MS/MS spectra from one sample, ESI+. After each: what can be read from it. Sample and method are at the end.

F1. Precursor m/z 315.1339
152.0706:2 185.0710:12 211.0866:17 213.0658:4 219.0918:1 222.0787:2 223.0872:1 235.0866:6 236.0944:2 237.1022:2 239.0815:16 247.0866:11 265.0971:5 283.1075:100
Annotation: Ion C17H19N2O4+, likely [M+H]+ of C17H18N2O4; structure open. Class: Harmala alkaloids. RT = 121 s.
Possible structures for C17H18N2O4 [M+H]+ (probability): COC(CC(=O)c1nccc2c1[nH]c1ccccc12)C(O)CO (in silico): 0.18; not listed: 0.82
Fragment ions: 185.0710 C11H9N2O+ loss of C6H10O3; 211.0866 C13H11N2O+ loss of C4H8O3; 213.0658 C12H9N2O2+ loss of C5H10O2; 235.0866 C15H11N2O+ loss of C2H8O3; 239.0815 C14H11N2O2+ loss of C3H8O2; 247.0866 C16H11N2O+ loss of CH8O3; 265.0971 C16H13N2O2+ loss of CH6O2; 283.1075 C16H15N2O3+ loss of CH4O

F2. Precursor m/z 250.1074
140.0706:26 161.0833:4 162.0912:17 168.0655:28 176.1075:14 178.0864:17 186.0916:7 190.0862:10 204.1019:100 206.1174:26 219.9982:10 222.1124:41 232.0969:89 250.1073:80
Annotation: Composition C13H16NO4+; not identified further. RT = 122 s.
Fragment ions: 140.0706 C7H10NO2+ loss of C6H6O2; 162.0912 C10H12NO+ loss of C3H4O3; 168.0655 C8H10NO3+ loss of C5H6O; 176.1075 C11H14NO+ loss of C2H2O3; 178.0864 C10H12NO2+ loss of C3H4O2; 186.0916 C12H12NO+ loss of CH2O2 + H2O; 190.0862 C11H12NO2+ loss of C2H4O2; 204.1019 C12H14NO2+ loss of CH2O2; 206.1174 C12H16NO2+ loss of CO2; 222.1124 C12H16NO3+ loss of CO; 232.0969 C13H14NO3+ loss of H2O; 250.1073 precursor

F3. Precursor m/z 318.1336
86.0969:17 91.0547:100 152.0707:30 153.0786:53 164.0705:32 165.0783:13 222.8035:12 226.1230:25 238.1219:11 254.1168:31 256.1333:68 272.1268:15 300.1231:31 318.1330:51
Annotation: Ion C17H20NO5+, likely [M+H]+ of C17H19NO5; structure open. RT = 122 s.
Fragment ions: 86.0969 C5H12N+; 91.0547 C7H7+; 152.0707 C8H10NO2+ loss of C9H10O3; 153.0786 C8H11NO2+•; 164.0705 C9H10NO2+ loss of C8H10O3; 165.0783 C9H11NO2+•; 226.1230 C15H16NO+ loss of C2H4O4; 256.1333 C16H18NO2+ loss of CH2O3; 300.1231 C17H18NO4+ loss of H2O; 318.1330 precursor

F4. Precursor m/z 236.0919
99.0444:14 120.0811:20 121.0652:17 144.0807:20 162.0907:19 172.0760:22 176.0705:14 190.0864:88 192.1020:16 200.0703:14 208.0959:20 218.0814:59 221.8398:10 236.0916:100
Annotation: Ion C12H14NO4+, likely [M+H]+ of C12H13NO4; structure open. RT = 123 s.
Possible structures for C12H13NO4 [M+H]+ (probability): 2-(2-oxopropanoylamino)-3-phenylpropanoic acid, CC(=O)C(=O)NC(Cc1ccccc1)C(=O)O: 0.26; not listed: 0.74
Fragment ions: 99.0444 C5H7O2+ loss of C7H7NO2; 120.0811 C8H10N+ loss of C4H4O4; 121.0652 C8H9O+ loss of C4H5NO3; 144.0807 C10H10N+ loss of C2H4O4; 162.0907 C10H12NO+ loss of C2H2O3; 172.0760 C11H10NO+ loss of CH2O2 + H2O; 176.0705 C10H10NO2+ loss of C2H4O2; 190.0864 C11H12NO2+ loss of CH2O2; 192.1020 C11H14NO2+ loss of CO2; 200.0703 C12H10NO2+ loss of 2 H2O; 218.0814 C12H12NO3+ loss of H2O; 236.0916 precursor

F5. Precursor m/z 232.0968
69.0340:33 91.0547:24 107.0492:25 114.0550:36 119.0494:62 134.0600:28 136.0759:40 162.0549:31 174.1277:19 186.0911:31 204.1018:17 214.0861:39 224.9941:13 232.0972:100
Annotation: Composition C13H14NO3+; not identified further. RT = 124 s.
Fragment ions: 69.0340 C4H5O+ loss of C9H9NO2; 91.0547 C7H7+ loss of C6H7NO3; 107.0492 C7H7O+ loss of C6H7NO2; 114.0550 C5H8NO2+ loss of C8H6O; 119.0494 C8H7O+ loss of C5H7NO2; 134.0600 C8H8NO+ loss of C5H6O2; 136.0759 C8H10NO+ loss of C5H4O2; 162.0549 C9H8NO2+ loss of C4H6O; 186.0911 C12H12NO+ loss of CH2O2; 204.1018 C12H14NO2+ loss of CO; 214.0861 C13H12NO2+ loss of H2O; 232.0972 precursor

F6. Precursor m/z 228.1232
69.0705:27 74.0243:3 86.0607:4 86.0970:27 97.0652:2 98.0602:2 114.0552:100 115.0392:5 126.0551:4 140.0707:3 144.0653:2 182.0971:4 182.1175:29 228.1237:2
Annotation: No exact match. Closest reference: 3-hydroxy-C6-homoserine lactone, CCCC(O)CC(=O)NC1CCOC1=O ([M+H]+ 216.1230), shifted by +12.0000 (+C). (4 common, 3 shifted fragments) Ion C11H18NO4+, neutral C11H17NO4. The scaffold is a hypothesis. RT = 124 s.
Fragment ions: 69.0705 C5H9+ loss of C6H9NO4; 74.0243 C2H4NO2+ loss of C9H14O2; 86.0607 C4H8NO+ loss of C7H10O3; 97.0652 C6H9O+ loss of C5H9NO3; 114.0552 C5H8NO2+ loss of C6H10O2; 182.1175 C10H16NO2+ loss of CH2O2; 228.1237 precursor

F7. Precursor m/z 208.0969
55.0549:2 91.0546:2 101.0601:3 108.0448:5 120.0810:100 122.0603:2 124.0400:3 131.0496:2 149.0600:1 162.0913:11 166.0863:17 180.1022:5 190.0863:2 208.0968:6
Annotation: C11H13NO3, seen as [M+H]+. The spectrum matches N-acetylphenylalanine, CC(=O)NC(Cc1ccccc1)C(=O)O (MSI level 2). May be an in-source fragment of F4. RT = 125 s.
Fragment ions: 120.0810 C8H10N+ phenylalanine immonium; 131.0496 C9H7O+ loss of C2H7NO2; 149.0600 C9H9O2+ (piece *C(Cc1ccccc1)C(=O)O); 162.0913 C10H12NO+ loss of CH2O2; 166.0863 C9H12NO2+ loss of C2H2O; 208.0968 precursor

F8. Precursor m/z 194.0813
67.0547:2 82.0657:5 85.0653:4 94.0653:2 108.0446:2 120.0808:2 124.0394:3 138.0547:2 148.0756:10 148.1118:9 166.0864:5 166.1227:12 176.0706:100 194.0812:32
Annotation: Ion C10H12NO3+, likely [M+H]+ of C10H11NO3; structure open. RT = 125 s.
Fragment ions: 82.0657 C5H8N+ loss of C5H4O3; 148.0756 C9H10NO+ loss of CH2O2; 166.0864 C9H12NO2+ loss of CO; 176.0706 C10H10NO2+ loss of H2O; 194.0812 precursor

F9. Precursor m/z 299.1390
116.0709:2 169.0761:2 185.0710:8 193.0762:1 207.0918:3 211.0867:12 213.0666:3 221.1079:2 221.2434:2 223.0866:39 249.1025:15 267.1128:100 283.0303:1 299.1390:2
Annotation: Ion C17H19N2O3+, likely [M+H]+ of C17H18N2O3; structure open. RT = 125 s.
Fragment ions: 185.0710 C11H9N2O+ loss of C6H10O2; 211.0867 C13H11N2O+ loss of C4H8O2; 223.0866 C14H11N2O+ loss of C3H8O2; 249.1025 C16H13N2O+ loss of CH6O2; 267.1128 C16H15N2O2+ loss of CH4O; 299.1390 precursor

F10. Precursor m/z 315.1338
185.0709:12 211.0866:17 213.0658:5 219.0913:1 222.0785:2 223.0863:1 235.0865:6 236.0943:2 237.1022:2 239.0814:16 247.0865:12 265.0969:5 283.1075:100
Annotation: Ion C17H19N2O4+, likely [M+H]+ of C17H18N2O4; structure open. Class: Harmala alkaloids. RT = 126 s.
Possible structures for C17H18N2O4 [M+H]+ (probability): COC(CC(=O)c1nccc2c1[nH]c1ccccc12)C(O)CO (in silico): 0.18; not listed: 0.82
Fragment ions: 185.0709 C11H9N2O+ loss of C6H10O3; 211.0866 C13H11N2O+ loss of C4H8O3; 213.0658 C12H9N2O2+ loss of C5H10O2; 235.0865 C15H11N2O+ loss of C2H8O3; 239.0814 C14H11N2O2+ loss of C3H8O2; 247.0865 C16H11N2O+ loss of CH8O3; 265.0969 C16H13N2O2+ loss of CH6O2; 283.1075 C16H15N2O3+ loss of CH4O

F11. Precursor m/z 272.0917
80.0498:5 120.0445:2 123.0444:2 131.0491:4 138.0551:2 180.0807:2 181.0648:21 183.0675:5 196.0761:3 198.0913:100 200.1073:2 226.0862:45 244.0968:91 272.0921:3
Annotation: Composition C15H14NO4+; not identified further. RT = 126 s.
Possible structures for C15H13NO4 [M+H]+ (probability): O=Cc1ccc2n1C(Cc1ccc(O)cc1)C(=O)OC2: 0.10; not listed: 0.90
Fragment ions: 80.0498 C5H6N+ loss of C10H8O4; 131.0491 C9H7O+ loss of C6H7NO3; 181.0648 C13H9O+ loss of C2H5NO3; 198.0913 C13H12NO+ loss of C2H2O3; 226.0862 C14H12NO2+ loss of CH2O2; 244.0968 C14H14NO3+ loss of CO; 272.0921 precursor

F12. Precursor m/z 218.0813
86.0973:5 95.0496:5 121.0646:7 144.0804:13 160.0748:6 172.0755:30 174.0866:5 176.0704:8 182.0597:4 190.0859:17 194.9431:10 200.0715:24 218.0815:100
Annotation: Composition C12H12NO3+; not identified further. RT = 126 s.
Fragment ions: 95.0496 C6H7O+ loss of C6H5NO2; 121.0646 C8H9O+ loss of C4H3NO2; 144.0804 C10H10N+ loss of C2H2O3; 172.0755 C11H10NO+ loss of CH2O2; 176.0704 C10H10NO2+ loss of C2H2O; 182.0597 C12H8NO+ loss of 2 H2O; 190.0859 C11H12NO2+ loss of CO; 200.0715 C12H10NO2+ loss of H2O; 218.0815 precursor

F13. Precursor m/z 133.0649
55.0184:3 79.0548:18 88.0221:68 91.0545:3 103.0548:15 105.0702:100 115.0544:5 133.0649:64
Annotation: Composition C9H9O+; not identified further. RT = 127 s.
Fragment ions: 79.0548 C6H7+ loss of C3H2O; 103.0548 C8H7+ loss of CH2O; 105.0702 C8H9+ loss of CO; 115.0544 C9H7+ loss of H2O; 133.0649 precursor

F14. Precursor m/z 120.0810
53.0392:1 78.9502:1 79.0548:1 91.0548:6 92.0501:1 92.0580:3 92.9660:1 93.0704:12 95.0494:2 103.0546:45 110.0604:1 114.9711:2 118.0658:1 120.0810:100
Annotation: Composition C8H10N+; not identified further. May be an in-source fragment. RT = 127 s.
Fragment ions: 91.0548 C7H7+ loss of CH3N; 93.0704 C7H9+ loss of HCN; 103.0546 C8H7+ loss of NH3; 120.0810 precursor

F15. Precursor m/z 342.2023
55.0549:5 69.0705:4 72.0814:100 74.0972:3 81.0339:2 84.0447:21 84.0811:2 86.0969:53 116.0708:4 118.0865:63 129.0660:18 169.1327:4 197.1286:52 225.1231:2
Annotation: Composition C16H28N3O5+; not identified further. RT = 127 s.
Possible structures (probability): Glu-Ile-Val, CCC(C)C(NC(=O)C(N)CCC(=O)O)C(=O)NC(C(=O)O)C(C)C as [M+H-H2O]+: 0.11; CCC(C)C(NC(=O)C1CCC(=O)N1)C(=O)NC(C(=O)O)C(C)C as [M+H]+ (in silico): 0.09; not listed: 0.80
Fragment ions: 55.0549 C4H7+; 69.0705 C5H9+; 72.0814 C4H10N+; 84.0447 C4H6NO+; 86.0969 C5H12N+; 116.0708 C5H10NO2+; 118.0865 C5H12NO2+; 129.0660 C5H9N2O2+; 197.1286 C10H17N2O2+ loss of C6H11NO3

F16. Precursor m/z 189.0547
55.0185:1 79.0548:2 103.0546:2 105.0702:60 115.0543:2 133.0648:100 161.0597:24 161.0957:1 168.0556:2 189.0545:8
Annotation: Composition C11H9O3+; not identified further. RT = 127 s.
Fragment ions: 105.0702 C8H9+ loss of C3O3; 133.0648 C9H9O+ loss of C2O2; 161.0597 C10H9O2+ loss of CO; 189.0545 precursor

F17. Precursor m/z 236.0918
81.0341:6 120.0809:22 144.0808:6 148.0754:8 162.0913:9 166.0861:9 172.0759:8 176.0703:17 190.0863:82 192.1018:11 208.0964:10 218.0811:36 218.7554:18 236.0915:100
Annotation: Ion C12H14NO4+, likely [M+H]+ of C12H13NO4; structure open. RT = 129 s.
Possible structures for C12H13NO4 [M+H]+ (probability): 2-(2-oxopropanoylamino)-3-phenylpropanoic acid, CC(=O)C(=O)NC(Cc1ccccc1)C(=O)O: 0.26; not listed: 0.74
Fragment ions: 81.0341 C5H5O+ loss of C7H9NO3; 120.0809 C8H10N+ loss of C4H4O4; 144.0808 C10H10N+ loss of C2H4O4; 148.0754 C9H10NO+ loss of C3H4O3; 162.0913 C10H12NO+ loss of C2H2O3; 166.0861 C9H12NO2+ loss of C3H2O2; 172.0759 C11H10NO+ loss of CH2O2 + H2O; 176.0703 C10H10NO2+ loss of C2H4O2; 190.0863 C11H12NO2+ loss of CH2O2; 192.1018 C11H14NO2+ loss of CO2; 208.0964 C11H14NO3+ loss of CO; 218.0811 C12H12NO3+ loss of H2O; 236.0915 precursor

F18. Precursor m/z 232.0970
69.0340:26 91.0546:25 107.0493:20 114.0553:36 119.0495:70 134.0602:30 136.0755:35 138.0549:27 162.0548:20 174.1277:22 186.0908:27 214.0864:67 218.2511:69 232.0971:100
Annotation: Composition C13H14NO3+; not identified further. RT = 129 s.
Fragment ions: 69.0340 C4H5O+ loss of C9H9NO2; 91.0546 C7H7+ loss of C6H7NO3; 107.0493 C7H7O+ loss of C6H7NO2; 114.0553 C5H8NO2+ loss of C8H6O; 119.0495 C8H7O+ loss of C5H7NO2; 134.0602 C8H8NO+ loss of C5H6O2; 136.0755 C8H10NO+ loss of C5H4O2; 138.0549 C7H8NO2+ loss of C6H6O; 162.0548 C9H8NO2+ loss of C4H6O; 186.0908 C12H12NO+ loss of CH2O2; 214.0864 C13H12NO2+ loss of H2O; 232.0971 precursor

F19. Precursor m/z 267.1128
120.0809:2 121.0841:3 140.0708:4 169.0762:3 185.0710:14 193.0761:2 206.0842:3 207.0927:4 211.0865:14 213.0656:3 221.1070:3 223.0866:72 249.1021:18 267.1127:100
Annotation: Composition C16H15N2O2+; not identified further. RT = 130 s.
Fragment ions: 140.0708 C7H10NO2+ loss of C9H5N; 169.0762 C11H9N2+ loss of C5H6O2; 185.0710 C11H9N2O+ loss of C5H6O; 207.0927 C14H11N2+ loss of C2H4O2; 211.0865 C13H11N2O+ loss of C3H4O; 221.1070 C15H13N2+ loss of CH2O2; 223.0866 C14H11N2O+ loss of C2H4O; 249.1021 C16H13N2O+ loss of H2O; 267.1127 precursor

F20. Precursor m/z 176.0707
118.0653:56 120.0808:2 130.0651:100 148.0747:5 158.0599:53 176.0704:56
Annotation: Composition C10H10NO2+; not identified further. RT = 131 s.
Fragment ions: 118.0653 C8H8N+ loss of C2H2O2; 130.0651 C9H8N+ loss of CH2O2; 158.0599 C10H8NO+ loss of H2O; 176.0704 precursor

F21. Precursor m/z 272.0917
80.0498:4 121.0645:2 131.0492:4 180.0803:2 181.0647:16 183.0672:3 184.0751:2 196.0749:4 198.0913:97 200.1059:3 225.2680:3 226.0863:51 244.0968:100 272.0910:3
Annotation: Composition C15H14NO4+; not identified further. Class: Carboxylic acids and derivatives. RT = 132 s.
Fragment ions: 181.0647 C13H9O+ loss of C2H5NO3; 198.0913 C13H12NO+ loss of C2H2O3; 226.0863 C14H12NO2+ loss of CH2O2; 244.0968 C14H14NO3+ loss of CO; 272.0910 precursor

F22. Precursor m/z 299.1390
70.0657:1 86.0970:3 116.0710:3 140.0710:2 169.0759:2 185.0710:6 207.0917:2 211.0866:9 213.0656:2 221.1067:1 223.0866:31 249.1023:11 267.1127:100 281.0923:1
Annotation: Ion C17H19N2O3+, likely [M+H]+ of C17H18N2O3; structure open. RT = 132 s.
Fragment ions: 185.0710 C11H9N2O+ loss of C6H10O2; 211.0866 C13H11N2O+ loss of C4H8O2; 223.0866 C14H11N2O+ loss of C3H8O2; 249.1023 C16H13N2O+ loss of CH6O2; 267.1127 C16H15N2O2+ loss of CH4O

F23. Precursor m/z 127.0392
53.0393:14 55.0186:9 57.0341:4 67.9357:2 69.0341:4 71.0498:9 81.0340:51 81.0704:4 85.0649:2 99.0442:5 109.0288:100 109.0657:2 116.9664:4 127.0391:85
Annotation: Composition C6H7O3+; not identified further. RT = 132 s.
Fragment ions: 53.0393 C4H5+ loss of C2H2O3; 55.0186 C3H3O+ loss of C3H4O2; 71.0498 C4H7O+ loss of C2O2; 81.0340 C5H5O+ loss of CH2O2; 99.0442 C5H7O2+ loss of CO; 109.0288 C6H5O2+ loss of H2O; 127.0391 precursor

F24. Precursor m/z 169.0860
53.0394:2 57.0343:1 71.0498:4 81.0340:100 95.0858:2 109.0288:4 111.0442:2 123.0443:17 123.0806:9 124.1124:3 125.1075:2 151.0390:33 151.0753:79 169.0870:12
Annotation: Ion C9H13O3+, likely [M+H]+ of C9H12O3; structure open. RT = 132 s.
Possible structures for C9H12O3 [M+H]+ (probability): Furfuryl butyrate, CCCC(=O)OCc1ccco1: 0.34; not listed: 0.66
Fragment ions: 81.0340 C5H5O+ loss of C4H8O2; 109.0288 C6H5O2+ loss of C3H8O; 123.0443 C7H7O2+ loss of C2H6O; 123.0806 C8H11O+ loss of CH2O2; 151.0753 C9H11O2+ loss of H2O; 169.0870 precursor

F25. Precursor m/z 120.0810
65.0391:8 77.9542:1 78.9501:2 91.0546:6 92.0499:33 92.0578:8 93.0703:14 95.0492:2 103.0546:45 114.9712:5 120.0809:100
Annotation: Composition C8H10N+; not identified further. May be an in-source fragment. RT = 133 s.
Fragment ions: 65.0391 C5H5+ loss of C3H5N; 91.0546 C7H7+ loss of CH3N; 92.0499 C6H6N+ loss of C2H4; 93.0703 C7H9+ loss of HCN; 103.0546 C8H7+ loss of NH3; 120.0809 precursor

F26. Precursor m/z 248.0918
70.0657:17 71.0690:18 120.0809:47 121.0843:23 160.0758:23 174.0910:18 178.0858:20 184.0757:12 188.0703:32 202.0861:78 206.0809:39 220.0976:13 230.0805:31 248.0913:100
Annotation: Composition C13H14NO4+; not identified further. RT = 134 s.
Fragment ions: 70.0657 C4H8N+ loss of C9H6O4; 120.0809 C8H10N+ loss of C5H4O4; 160.0758 C10H10NO+ loss of C3H4O3; 174.0910 C11H12NO+ loss of C2H2O3; 178.0858 C10H12NO2+ loss of C3H2O2; 184.0757 C12H10NO+ loss of CH2O2 + H2O; 188.0703 C11H10NO2+ loss of C2H4O2; 202.0861 C12H12NO2+ loss of CH2O2; 206.0809 C11H12NO3+ loss of C2H2O; 220.0976 C12H14NO3+ loss of CO; 248.0913 precursor

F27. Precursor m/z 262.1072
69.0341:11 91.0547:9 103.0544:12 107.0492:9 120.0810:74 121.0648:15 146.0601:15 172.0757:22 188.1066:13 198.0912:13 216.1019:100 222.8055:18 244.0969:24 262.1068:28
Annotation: Composition C14H16NO4+; not identified further. RT = 134 s.
Fragment ions: 69.0341 C4H5O+ loss of C10H11NO3; 91.0547 C7H7+ loss of C7H9NO4; 103.0544 C8H7+ loss of C6H9NO4; 107.0492 C7H7O+ loss of C7H9NO3; 120.0810 C8H10N+ loss of C6H6O4; 121.0648 C8H9O+ loss of C6H7NO3; 146.0601 C9H8NO+ loss of C5H8O3; 172.0757 C11H10NO+ loss of C3H6O3; 188.1066 C12H14NO+ loss of C2H2O3; 198.0912 C13H12NO+ loss of CH2O2 + H2O; 216.1019 C13H14NO2+ loss of CH2O2; 244.0969 C14H14NO3+ loss of H2O; 262.1068 precursor

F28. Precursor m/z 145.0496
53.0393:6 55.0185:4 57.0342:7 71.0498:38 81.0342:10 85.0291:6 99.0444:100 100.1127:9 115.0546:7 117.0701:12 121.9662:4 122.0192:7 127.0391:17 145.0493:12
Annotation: Composition C6H9O4+; not identified further. May be an in-source fragment. RT = 134 s.
Fragment ions: 53.0393 C4H5+ loss of C2H4O4; 57.0342 C3H5O+ loss of C3H4O3; 71.0498 C4H7O+ loss of C2H2O3; 81.0342 C5H5O+ loss of CH2O2 + H2O; 85.0291 C4H5O2+ loss of C2H4O2; 99.0444 C5H7O2+ loss of CH2O2; 127.0391 C6H7O3+ loss of H2O; 145.0493 precursor

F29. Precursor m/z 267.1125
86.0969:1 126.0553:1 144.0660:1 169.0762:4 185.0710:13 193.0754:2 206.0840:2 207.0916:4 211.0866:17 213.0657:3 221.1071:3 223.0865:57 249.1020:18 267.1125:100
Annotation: Composition C16H15N2O2+; not identified further. RT = 136 s.
Fragment ions: 169.0762 C11H9N2+ loss of C5H6O2; 185.0710 C11H9N2O+ loss of C5H6O; 207.0916 C14H11N2+ loss of C2H4O2; 211.0866 C13H11N2O+ loss of C3H4O; 213.0657 C12H9N2O2+ loss of C4H6; 221.1071 C15H13N2+ loss of CH2O2; 223.0865 C14H11N2O+ loss of C2H4O; 249.1020 C16H13N2O+ loss of H2O; 267.1125 precursor

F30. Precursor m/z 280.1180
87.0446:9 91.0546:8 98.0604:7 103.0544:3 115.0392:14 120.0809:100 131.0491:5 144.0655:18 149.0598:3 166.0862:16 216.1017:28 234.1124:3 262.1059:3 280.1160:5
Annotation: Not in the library, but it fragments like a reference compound (CCC(=O)NC(Cc1ccccc1)C(=O)O) offset by +58.0055 = +C2H2O2. 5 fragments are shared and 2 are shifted. So [M+H]+ of C14H17NO5. The link is tentative. RT = 136 s.
Fragment ions: 103.0544 C8H7+ loss of C6H11NO5; 115.0392 C5H7O3+ loss of C9H11NO2; 120.0809 C8H10N+ loss of C6H8O5; 131.0491 C9H7O+ loss of C5H11NO4; 149.0598 C9H9O2+ loss of C5H9NO3; 166.0862 C9H12NO2+ loss of C5H6O3; 234.1124 C13H16NO3+ loss of CH2O2; 280.1160 precursor

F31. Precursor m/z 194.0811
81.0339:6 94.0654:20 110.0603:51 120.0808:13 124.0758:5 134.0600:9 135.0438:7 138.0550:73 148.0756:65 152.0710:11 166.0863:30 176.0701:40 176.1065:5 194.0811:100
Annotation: Composition C10H12NO3+; not identified further. RT = 137 s.
Fragment ions: 81.0339 C5H5O+ loss of C5H7NO2; 94.0654 C6H8N+ loss of C4H4O3; 110.0603 C6H8NO+ loss of C4H4O2; 120.0808 C8H10N+ loss of C2H2O3; 124.0758 C7H10NO+ loss of C3H2O2; 134.0600 C8H8NO+ loss of C2H4O2; 135.0438 C8H7O2+ loss of C2H5NO; 138.0550 C7H8NO2+ loss of C3H4O; 148.0756 C9H10NO+ loss of CH2O2; 152.0710 C8H10NO2+ loss of C2H2O; 166.0863 C9H12NO2+ loss of CO; 176.0701 C10H10NO2+ loss of H2O; 194.0811 precursor

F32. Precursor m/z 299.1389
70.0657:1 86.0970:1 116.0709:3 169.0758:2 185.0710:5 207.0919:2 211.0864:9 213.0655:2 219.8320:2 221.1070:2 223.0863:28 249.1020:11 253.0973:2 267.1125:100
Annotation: Ion C17H19N2O3+, likely [M+H]+ of C17H18N2O3; structure open. Class: Harmala alkaloids. RT = 137 s.
Fragment ions: 185.0710 C11H9N2O+ loss of C6H10O2; 211.0864 C13H11N2O+ loss of C4H8O2; 223.0863 C14H11N2O+ loss of C3H8O2; 249.1020 C16H13N2O+ loss of CH6O2; 267.1125 C16H15N2O2+ loss of CH4O

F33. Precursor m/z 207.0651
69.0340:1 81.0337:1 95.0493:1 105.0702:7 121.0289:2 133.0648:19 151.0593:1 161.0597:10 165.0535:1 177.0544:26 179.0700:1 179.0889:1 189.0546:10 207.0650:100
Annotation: Ion C11H11O4+, likely [M+H]+ of C11H10O4; structure open. RT = 139 s.
Fragment ions: 69.0340 C4H5O+ loss of C7H6O3; 81.0337 C5H5O+ loss of C6H6O3; 105.0702 C8H9+ loss of C3H2O4; 121.0289 C7H5O2+ loss of C4H6O2; 133.0648 C9H9O+ loss of C2H2O3; 161.0597 C10H9O2+ loss of CH2O2; 177.0544 C10H9O3+ loss of CH2O; 179.0700 C10H11O3+ loss of CO; 189.0546 C11H9O3+ loss of H2O; 207.0650 precursor

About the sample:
Listed for the study as a whole: Botrytis cinerea, Bacillus subtilis
Acquired on: Q Exactive HF
Study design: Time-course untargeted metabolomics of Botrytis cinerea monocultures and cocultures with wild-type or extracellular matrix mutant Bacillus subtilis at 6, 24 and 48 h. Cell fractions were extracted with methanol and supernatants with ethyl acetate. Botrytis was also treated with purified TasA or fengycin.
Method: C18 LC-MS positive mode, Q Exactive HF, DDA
Study: Botrytis-Bacillus - Interaction
Keywords: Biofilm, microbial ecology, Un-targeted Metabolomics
